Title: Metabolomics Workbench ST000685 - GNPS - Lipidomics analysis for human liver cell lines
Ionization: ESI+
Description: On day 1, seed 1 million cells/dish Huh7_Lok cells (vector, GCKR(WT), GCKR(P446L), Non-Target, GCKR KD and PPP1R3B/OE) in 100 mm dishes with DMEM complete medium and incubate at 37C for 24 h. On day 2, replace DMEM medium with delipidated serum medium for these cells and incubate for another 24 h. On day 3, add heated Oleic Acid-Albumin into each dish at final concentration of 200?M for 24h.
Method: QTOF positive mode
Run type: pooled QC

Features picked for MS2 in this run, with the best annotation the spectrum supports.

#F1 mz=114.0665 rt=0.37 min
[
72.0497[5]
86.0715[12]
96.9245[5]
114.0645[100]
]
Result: C4H8N3O+; most likely C4H7N3O as [M+H]+. No structure assigned.
Peak formulas, by exact mass: 86.0715 C3H8N3+ (CO lost)
Possible structures for C4H7N3O [M+H]+ (probability): Creatinine, CN1CC(=O)NC1=N (27%); not listed (73%)

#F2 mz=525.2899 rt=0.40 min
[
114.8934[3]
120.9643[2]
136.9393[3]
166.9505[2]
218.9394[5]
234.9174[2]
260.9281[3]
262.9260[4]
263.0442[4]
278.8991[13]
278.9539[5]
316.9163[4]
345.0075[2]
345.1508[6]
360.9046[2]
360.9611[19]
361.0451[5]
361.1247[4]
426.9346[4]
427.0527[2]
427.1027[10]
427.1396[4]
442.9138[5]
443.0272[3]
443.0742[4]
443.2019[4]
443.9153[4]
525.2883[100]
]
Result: Not annotated.

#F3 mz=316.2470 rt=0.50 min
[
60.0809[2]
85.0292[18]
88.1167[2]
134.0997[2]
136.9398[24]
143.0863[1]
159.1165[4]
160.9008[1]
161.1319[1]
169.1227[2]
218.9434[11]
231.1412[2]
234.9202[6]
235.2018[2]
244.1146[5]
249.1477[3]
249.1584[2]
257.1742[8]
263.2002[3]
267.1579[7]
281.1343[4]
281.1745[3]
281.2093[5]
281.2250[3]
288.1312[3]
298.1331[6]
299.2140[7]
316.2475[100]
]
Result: [M+H]+ of CAR 10:0, C17H33NO4 (rule-based lipid annotation).
Peak formulas, by exact mass: 60.0809 C3H10N+; 85.0292 C4H5O2+; 159.1165 C12H15+; 161.1319 C12H17+; 169.1227 C10H17O2+; 257.1742 C14H25O4+ (C3H9N lost); 263.2002 C17H27O2+ (2 H2O + NH3 lost); 281.2093 C17H29O3+ (H2O + NH3 lost); 316.2475 C17H34NO4+ precursor

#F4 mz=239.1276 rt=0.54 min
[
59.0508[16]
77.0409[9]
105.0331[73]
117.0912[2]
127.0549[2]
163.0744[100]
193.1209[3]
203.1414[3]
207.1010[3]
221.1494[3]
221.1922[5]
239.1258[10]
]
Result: C13H19O4+; most likely C13H18O4 as [M+H]+. No structure assigned.
Peak formulas, by exact mass: 105.0331 C7H5O+; 163.0744 C10H11O2+ (C3H8O2 lost); 239.1258 C13H19O4+ precursor
Possible structures for C13H18O4 [M+H]+ (probability): 1-(2-hydroxypropoxy)propan-2-yl benzoate, CC(O)COCC(C)OC(=O)c1ccccc1 (30%); 3-(3-hydroxypropoxy)propyl benzoate, O=C(OCCCOCCCO)c1ccccc1 (12%); 2-(2-hydroxypropoxy)propyl benzoate, CC(O)COC(C)COC(=O)c1ccccc1 (6%); 1-(1-hydroxypropan-2-yloxy)propan-2-yl benzoate, CC(CO)OCC(C)OC(=O)c1ccccc1 (6%); 2-(1-hydroxypropan-2-yloxy)propyl benzoate, CC(CO)OC(C)COC(=O)c1ccccc1 (3%); not listed (43%)

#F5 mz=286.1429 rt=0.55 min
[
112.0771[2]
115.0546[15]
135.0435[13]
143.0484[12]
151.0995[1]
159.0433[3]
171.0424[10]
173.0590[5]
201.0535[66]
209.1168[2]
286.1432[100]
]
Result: Piperine, C17H19NO3, [M+H]+, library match (level 2). SMILES O=C(C=CC=Cc1ccc2c(c1)OCO2)N1CCCCC1. (Alkaloids and derivatives).
Peak formulas, by exact mass: 115.0546 C9H7+; 135.0435 C8H7O2+; 143.0484 C10H7O+; 159.0433 C10H7O2+; 173.0590 C11H9O2+ from *C=CC=Cc1ccc2c(c1)OCO2; 201.0535 C12H9O3+ from *C(=O)C=CC=Cc1ccc2c(c1)OCO2; 286.1432 C17H20NO3+ precursor

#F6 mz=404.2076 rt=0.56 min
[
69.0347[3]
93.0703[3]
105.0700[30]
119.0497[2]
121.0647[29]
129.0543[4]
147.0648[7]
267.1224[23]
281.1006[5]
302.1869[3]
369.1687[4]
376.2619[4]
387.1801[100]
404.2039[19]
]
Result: C22H30NO6+; most likely C22H26O6 as [M+NH4]+. No structure assigned.
Peak formulas, by exact mass: 105.0700 C8H9+; 121.0647 C8H9O+; 129.0543 C6H9O3+; 147.0648 C6H11O4+; 267.1224 C14H19O5+; 281.1006 C14H17O6+; 369.1687 C22H25O5+ (H2O + NH3 lost); 387.1801 C22H27O6+ (NH3 lost); 404.2039 C22H30NO6+ precursor
Possible structures for C22H26O6 [M+NH4]+ (probability): Cc1ccc(C2OC3COC(c4ccc(C)cc4)OC3C(C(O)CO)O2)cc1 (47%); Cc1cccc(C2OC3COC(c4cccc(C)c4)OC3C(C(O)CO)O2)c1 (6%); Cc1ccccc1C1OC2COC(c3ccccc3C)OC2C(C(O)CO)O1 (5%); Cc1ccc(C2OCC(C3OC(c4ccc(C)cc4)OC3C(O)CO)O2)cc1 (4%); not listed (38%)

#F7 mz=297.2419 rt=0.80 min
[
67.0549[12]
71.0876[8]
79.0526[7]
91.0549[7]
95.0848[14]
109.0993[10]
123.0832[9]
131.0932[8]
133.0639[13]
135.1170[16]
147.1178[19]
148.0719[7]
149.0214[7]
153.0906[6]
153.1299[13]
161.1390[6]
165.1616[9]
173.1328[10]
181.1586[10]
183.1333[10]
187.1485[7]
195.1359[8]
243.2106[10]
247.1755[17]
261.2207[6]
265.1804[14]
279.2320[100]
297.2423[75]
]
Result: Composition C18H33O3+; not identified further.
Peak formulas, by exact mass: 67.0549 C5H7+; 91.0549 C7H7+; 95.0848 C7H11+; 133.0639 C9H9O+; 135.1170 C10H15+; 153.0906 C9H13O2+; 181.1586 C12H21O+; 243.2106 C18H27+ (3 H2O lost); 261.2207 C18H29O+ (2 H2O lost); 279.2320 C18H31O2+ (H2O lost); 297.2423 C18H33O3+ precursor

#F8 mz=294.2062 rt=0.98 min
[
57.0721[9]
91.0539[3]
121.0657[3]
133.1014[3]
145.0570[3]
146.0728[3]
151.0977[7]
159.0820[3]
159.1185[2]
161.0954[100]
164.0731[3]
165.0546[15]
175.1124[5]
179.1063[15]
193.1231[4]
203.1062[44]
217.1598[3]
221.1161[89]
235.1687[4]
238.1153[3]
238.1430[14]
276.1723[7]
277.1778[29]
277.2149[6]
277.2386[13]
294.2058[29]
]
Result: Composition C17H28NO3+; not identified further.
Peak formulas, by exact mass: 161.0954 C11H13O+; 165.0546 C9H9O3+; 175.1124 C12H15O+; 179.1063 C11H15O2+; 193.1231 C12H17O2+; 221.1161 C13H17O3+ (C4H11N lost); 238.1430 C13H20NO3+ (C4H8 lost); 277.1778 C17H25O3+ (NH3 lost); 294.2058 C17H28NO3+ precursor

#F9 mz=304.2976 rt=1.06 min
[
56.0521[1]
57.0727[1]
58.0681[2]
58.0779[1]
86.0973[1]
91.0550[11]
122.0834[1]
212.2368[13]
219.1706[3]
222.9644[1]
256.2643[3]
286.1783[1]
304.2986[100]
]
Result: Not annotated.

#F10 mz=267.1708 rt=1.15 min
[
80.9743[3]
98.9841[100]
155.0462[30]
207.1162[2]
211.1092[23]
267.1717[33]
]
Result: Best structure, with high confidence: Tributyl phosphate, CCCCOP(=O)(OCCCC)OCCCC (C12H27O4P, [M+H]+). Class: Organic phosphoric acids and derivatives.
Peak formulas, by exact mass: 98.9841 H4O4P+; 155.0462 C4H12O4P+; 211.1092 C8H20O4P+ from *OP(=O)(OCCCC)OCCCC; 267.1717 C12H28O4P+ precursor
Possible structures for C12H27O4P [M+H]+ (probability): Tributyl phosphate, CCCCOP(=O)(OCCCC)OCCCC (92%); not listed (8%)

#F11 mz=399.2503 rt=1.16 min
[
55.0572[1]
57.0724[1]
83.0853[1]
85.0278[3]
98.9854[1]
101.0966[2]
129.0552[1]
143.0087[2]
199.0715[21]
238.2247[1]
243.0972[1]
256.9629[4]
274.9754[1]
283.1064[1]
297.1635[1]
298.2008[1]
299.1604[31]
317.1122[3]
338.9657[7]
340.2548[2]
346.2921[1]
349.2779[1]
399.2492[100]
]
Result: Best structure, with high confidence: Tri(butoxyethyl)phosphate, CCCCOCCOP(=O)(OCCOCCCC)OCCOCCCC (C18H39O7P, [M+H]+). Class: Organic phosphoric acids and derivatives.
Peak formulas, by exact mass: 85.0278 C4H5O2+; 101.0966 C6H13O+ from *CCOCCCC; 199.0715 C6H16O5P+; 299.1604 C12H28O6P+ from *OP(=O)(OCCOCCCC)OCCOCCCC; 399.2492 C18H40O7P+ precursor
Possible structures for C18H39O7P [M+H]+ (probability): Tri(butoxyethyl)phosphate, CCCCOCCOP(=O)(OCCOCCCC)OCCOCCCC (94%); not listed (6%)

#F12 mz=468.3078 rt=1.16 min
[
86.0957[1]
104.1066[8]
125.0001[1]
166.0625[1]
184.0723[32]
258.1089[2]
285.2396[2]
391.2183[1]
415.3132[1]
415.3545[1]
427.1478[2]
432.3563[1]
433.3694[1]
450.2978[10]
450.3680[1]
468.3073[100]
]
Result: LPC 14:0, C22H46NO7P, [M+H]+; lysophosphatidylcholine by its class-specific fragments.
Peak formulas, by exact mass: 104.1066 C5H14NO+; 184.0723 C5H15NO4P+; 258.1089 C8H21NO6P+; 450.2978 C22H45NO6P+ (H2O lost); 468.3073 C22H47NO7P+ precursor

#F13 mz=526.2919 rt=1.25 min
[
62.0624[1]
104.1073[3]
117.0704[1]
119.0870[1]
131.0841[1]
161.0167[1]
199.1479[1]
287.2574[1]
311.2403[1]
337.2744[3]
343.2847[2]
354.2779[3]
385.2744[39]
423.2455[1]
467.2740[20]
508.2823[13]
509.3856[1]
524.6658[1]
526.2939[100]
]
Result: [M+H]+ of LPE 22:6, C27H44NO7P (rule-based lipid annotation).
Peak formulas, by exact mass: 337.2744 C21H37O3+; 343.2847 C20H39O4+; 385.2744 C25H37O3+; 508.2823 C27H43NO6P+ (H2O lost); 526.2939 C27H45NO7P+ precursor

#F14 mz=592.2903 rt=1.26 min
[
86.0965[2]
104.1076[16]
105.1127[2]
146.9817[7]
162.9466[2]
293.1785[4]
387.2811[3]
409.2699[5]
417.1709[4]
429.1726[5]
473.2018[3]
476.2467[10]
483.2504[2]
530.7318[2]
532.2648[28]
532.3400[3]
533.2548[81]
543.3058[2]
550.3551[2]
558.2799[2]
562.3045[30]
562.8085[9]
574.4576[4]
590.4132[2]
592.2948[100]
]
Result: No annotation.

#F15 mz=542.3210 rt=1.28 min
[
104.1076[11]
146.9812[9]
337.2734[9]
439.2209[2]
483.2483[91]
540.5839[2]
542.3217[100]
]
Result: Composition C26H50NNaO7P+; not identified further. Class: Glycerophospholipids.
Peak formulas, by exact mass: 104.1076 C5H14NO+; 146.9812 C2H5NaO4P+; 337.2734 C21H37O3+; 483.2483 C23H41NaO7P+ (C3H9N lost); 542.3217 C26H50NNaO7P+ precursor

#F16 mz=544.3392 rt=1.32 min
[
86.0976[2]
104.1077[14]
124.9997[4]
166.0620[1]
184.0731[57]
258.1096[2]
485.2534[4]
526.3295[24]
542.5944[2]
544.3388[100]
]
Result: Level 3: LPC 20:4 | C28H50NO7P | [M+H]+. The chain is known only by its carbons and double bonds.
Peak formulas, by exact mass: 104.1077 C5H14NO+; 124.9997 C2H6O4P+; 184.0731 C5H15NO4P+; 526.3295 C28H49NO6P+ (H2O lost); 544.3388 C28H51NO7P+ precursor

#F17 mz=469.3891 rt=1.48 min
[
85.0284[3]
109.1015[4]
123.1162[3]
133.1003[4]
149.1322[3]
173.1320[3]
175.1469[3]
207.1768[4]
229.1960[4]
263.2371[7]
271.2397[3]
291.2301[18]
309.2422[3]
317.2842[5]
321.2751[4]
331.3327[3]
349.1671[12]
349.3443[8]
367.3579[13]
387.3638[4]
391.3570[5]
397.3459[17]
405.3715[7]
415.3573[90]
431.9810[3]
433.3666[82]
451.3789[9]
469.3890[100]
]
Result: C28H53O5+; most likely C28H52O5 as [M+H]+. No structure assigned.
Peak formulas, by exact mass: 109.1015 C8H13+; 133.1003 C10H13+; 263.2371 C18H31O+; 349.3443 C24H45O+; 367.3579 C24H47O2+; 391.3570 C26H47O2+ (C2H6O3 lost); 397.3459 C28H45O+ (H8O4 lost); 405.3715 C27H49O2+ (CH2O2 + H2O lost); 415.3573 C28H47O2+ (3 H2O lost); 433.3666 C28H49O3+ (2 H2O lost); 451.3789 C28H51O4+ (H2O lost); 469.3890 C28H53O5+ precursor

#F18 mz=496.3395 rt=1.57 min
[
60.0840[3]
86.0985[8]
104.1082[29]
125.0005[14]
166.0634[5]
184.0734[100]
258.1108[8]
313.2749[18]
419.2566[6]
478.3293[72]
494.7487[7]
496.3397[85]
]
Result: Fragments are those of a lysophosphatidylcholine. Mass fits LPC 16:0, C24H50NO7P, as [M+H]+. The spectrum gives chain length, not branching or attachment site.
Peak formulas, by exact mass: 125.0005 C2H6O4P+; 166.0634 C5H13NO3P+; 184.0734 C5H15NO4P+; 419.2566 C21H40O6P+ (C3H11NO lost); 478.3293 C24H49NO6P+ (H2O lost); 496.3397 C24H51NO7P+ precursor

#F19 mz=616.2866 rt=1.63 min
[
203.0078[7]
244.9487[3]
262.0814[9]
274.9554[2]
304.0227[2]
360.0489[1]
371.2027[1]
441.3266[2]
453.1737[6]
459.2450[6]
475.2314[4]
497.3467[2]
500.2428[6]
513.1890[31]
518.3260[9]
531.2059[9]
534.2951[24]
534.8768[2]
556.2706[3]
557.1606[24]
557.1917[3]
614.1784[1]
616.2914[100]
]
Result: No annotation.

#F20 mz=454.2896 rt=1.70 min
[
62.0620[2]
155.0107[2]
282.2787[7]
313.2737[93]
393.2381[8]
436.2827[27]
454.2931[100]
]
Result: LPE 16:0, C21H44NO7P, [M+H]+ (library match). Branching and the place of the chain on the backbone are not determined.
Peak formulas, by exact mass: 282.2787 C18H36NO+; 313.2737 C19H37O3+; 393.2381 C19H38O6P+ (C2H7NO lost); 436.2827 C21H43NO6P+ (H2O lost); 454.2931 C21H45NO7P+ precursor

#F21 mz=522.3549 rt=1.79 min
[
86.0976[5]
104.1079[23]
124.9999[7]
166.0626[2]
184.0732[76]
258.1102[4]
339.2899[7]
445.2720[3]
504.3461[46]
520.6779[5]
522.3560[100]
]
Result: Level 3: LPC 18:1 | C26H52NO7P | [M+H]+. The chain is known only by its carbons and double bonds.
Peak formulas, by exact mass: 124.9999 C2H6O4P+; 184.0732 C5H15NO4P+; 339.2899 C21H39O3+; 504.3461 C26H51NO6P+ (H2O lost); 522.3560 C26H53NO7P+ precursor

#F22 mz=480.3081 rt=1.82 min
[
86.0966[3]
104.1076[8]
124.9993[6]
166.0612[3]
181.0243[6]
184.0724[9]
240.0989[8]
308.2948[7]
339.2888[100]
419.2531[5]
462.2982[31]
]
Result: Composition C23H47NO7P+; not identified further. Class: Glycerophospholipids.
Peak formulas, by exact mass: 104.1076 C5H14NO+; 124.9993 C2H6O4P+; 184.0724 C5H15NO4P+; 240.0989 C8H19NO5P+; 308.2948 C20H38NO+; 339.2888 C21H39O3+; 419.2531 C21H40O6P+ (C2H7NO lost); 462.2982 C23H45NO6P+ (H2O lost)
